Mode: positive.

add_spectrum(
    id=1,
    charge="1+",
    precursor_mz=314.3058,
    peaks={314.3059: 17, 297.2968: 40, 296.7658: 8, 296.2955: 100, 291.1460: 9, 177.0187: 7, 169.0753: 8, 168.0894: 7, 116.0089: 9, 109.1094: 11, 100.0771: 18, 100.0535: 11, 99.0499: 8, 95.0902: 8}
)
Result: Ion formula C19H40NO2+; adduct and structure open. Eluted at 6.2 min.
Annotated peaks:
  296.2955 = C19H38NO+ loss of H2O
  314.3059 = precursor

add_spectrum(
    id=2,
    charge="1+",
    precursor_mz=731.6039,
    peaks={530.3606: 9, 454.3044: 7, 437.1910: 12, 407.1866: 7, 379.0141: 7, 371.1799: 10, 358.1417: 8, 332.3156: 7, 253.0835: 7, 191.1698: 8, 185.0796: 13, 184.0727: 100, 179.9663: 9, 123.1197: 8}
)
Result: [M+H]+ of SM 36:1;O2, C41H83N2O6P (rule-based lipid annotation). Eluted at 6.1 min.
Annotated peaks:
  184.0727 = C5H15NO4P+
  253.0835 = C9H18O6P+
  332.3156 = C19H42NO3+

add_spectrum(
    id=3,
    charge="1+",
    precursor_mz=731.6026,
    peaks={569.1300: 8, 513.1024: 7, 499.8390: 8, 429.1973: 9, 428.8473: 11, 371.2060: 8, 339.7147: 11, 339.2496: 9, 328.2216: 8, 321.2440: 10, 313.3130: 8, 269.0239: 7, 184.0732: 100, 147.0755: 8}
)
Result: sphingomyelin; SM 36:1;O2; C41H83N2O6P; [M+H]+. Only the total of carbons and double bonds is known. Eluted at 5.9 min.
Annotated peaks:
  147.0755 = C5H11N2O3+
  184.0732 = C5H15NO4P+

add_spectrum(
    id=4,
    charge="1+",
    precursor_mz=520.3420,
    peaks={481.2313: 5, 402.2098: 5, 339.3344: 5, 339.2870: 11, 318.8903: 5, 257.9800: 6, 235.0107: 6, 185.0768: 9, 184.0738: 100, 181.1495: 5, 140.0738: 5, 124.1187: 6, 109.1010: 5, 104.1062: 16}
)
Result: LPC 18:2, C26H50NO7P, [M+H]+; lysophosphatidylcholine by its class-specific fragments. Eluted at 6.0 min.
Annotated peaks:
  104.1062 = C5H14NO+
  109.1010 = C8H13+
  184.0738 = C5H15NO4P+
  339.2870 = C21H39O3+

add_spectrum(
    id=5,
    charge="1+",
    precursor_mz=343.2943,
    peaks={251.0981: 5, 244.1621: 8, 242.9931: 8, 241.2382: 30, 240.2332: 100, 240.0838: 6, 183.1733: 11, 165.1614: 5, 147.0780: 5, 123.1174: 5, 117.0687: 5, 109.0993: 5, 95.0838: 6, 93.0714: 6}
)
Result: Ion formula C19H39N2O3+; adduct and structure open. Class: Carboxylic acids and derivatives. Eluted at 5.1 min.
Annotated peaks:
  117.0687 = C9H9+
  123.1174 = C9H15+
  183.1733 = C12H23O+
  240.2332 = C15H30NO+

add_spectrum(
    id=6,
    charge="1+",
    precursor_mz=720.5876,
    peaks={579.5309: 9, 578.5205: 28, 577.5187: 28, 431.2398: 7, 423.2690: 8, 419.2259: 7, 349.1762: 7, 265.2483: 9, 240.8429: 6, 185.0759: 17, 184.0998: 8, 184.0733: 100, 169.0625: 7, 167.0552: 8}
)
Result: Level 3: PC O-32:0 | C40H82NO7P | [M+H]+. Eluted at 7.0 min.
Annotated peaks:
  169.0625 = C5H14O4P+
  184.0733 = C5H15NO4P+
  349.1762 = C16H30O6P+
  577.5187 = C37H69O4+
  579.5309 = C37H71O4+

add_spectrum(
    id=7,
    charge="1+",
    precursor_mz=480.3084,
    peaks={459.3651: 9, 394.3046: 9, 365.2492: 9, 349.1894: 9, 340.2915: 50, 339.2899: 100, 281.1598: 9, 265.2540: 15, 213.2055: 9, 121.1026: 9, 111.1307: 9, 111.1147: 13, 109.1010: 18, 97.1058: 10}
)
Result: Level 3: LPE 18:1 | C23H46NO7P | [M+H]+. Eluted at 6.3 min.
Annotated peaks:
  109.1010 = C8H13+
  265.2540 = C18H33O+
  339.2899 = C21H39O3+

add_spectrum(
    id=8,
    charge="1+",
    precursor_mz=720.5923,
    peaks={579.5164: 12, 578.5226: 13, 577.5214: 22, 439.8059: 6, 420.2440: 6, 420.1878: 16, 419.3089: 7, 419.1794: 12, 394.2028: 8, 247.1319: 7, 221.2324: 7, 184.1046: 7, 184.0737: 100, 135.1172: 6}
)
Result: Level 3: PC O-32:0 | C40H82NO7P | [M+H]+. Sum composition; the individual chains are not resolved. Eluted at 6.9 min.
Annotated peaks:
  135.1172 = C10H15+
  184.0737 = C5H15NO4P+
  247.1319 = C15H19O3+
  577.5214 = C37H69O4+
  578.5226 = C33H73NO4P+

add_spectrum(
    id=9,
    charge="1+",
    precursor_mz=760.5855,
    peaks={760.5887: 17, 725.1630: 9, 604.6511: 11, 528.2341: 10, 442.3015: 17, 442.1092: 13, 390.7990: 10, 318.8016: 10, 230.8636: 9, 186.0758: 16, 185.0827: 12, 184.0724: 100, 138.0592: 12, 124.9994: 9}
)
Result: phosphatidylcholine; PC 34:1; C42H82NO8P; [M+H]+. Eluted at 5.9 min.
Annotated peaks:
  124.9994 = C2H6O4P+
  184.0724 = C5H15NO4P+
  185.0827 = C12H11NO+•
  760.5887 = precursor

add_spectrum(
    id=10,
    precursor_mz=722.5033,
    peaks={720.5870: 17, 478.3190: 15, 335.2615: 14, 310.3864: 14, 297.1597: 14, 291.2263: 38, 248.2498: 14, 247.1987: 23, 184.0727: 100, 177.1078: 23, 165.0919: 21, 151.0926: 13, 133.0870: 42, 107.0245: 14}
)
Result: No annotation. Eluted at 6.6 min.

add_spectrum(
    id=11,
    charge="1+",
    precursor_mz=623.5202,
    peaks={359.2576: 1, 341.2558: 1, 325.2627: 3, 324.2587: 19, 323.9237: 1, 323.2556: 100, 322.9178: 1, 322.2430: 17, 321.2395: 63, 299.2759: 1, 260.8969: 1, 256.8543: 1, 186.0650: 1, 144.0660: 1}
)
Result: Ion formula C36H72NaO6+; adduct and structure open. Eluted at 6.9 min.
Annotated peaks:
  321.2395 = C18H34NaO3+

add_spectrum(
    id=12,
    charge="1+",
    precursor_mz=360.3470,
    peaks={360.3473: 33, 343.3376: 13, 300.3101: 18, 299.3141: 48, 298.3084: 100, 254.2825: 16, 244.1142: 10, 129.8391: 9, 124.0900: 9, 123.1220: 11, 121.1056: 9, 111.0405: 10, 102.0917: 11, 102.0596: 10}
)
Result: Ion formula C21H46NO3+; adduct and structure open. Eluted at 6.1 min.
Annotated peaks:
  102.0917 = C5H12NO+
  254.2825 = C17H36N+
  298.3084 = C19H40NO+ loss of C2H6O2
  360.3473 = precursor

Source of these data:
Study organism: Pseudomonas aeruginosa group
Acquired on: maXis
Health: cystic fibrosis
Material: sputum culture in artificial CF medium
Setting: pH 5.5
Data set: WinCF pH Experiments
Accession: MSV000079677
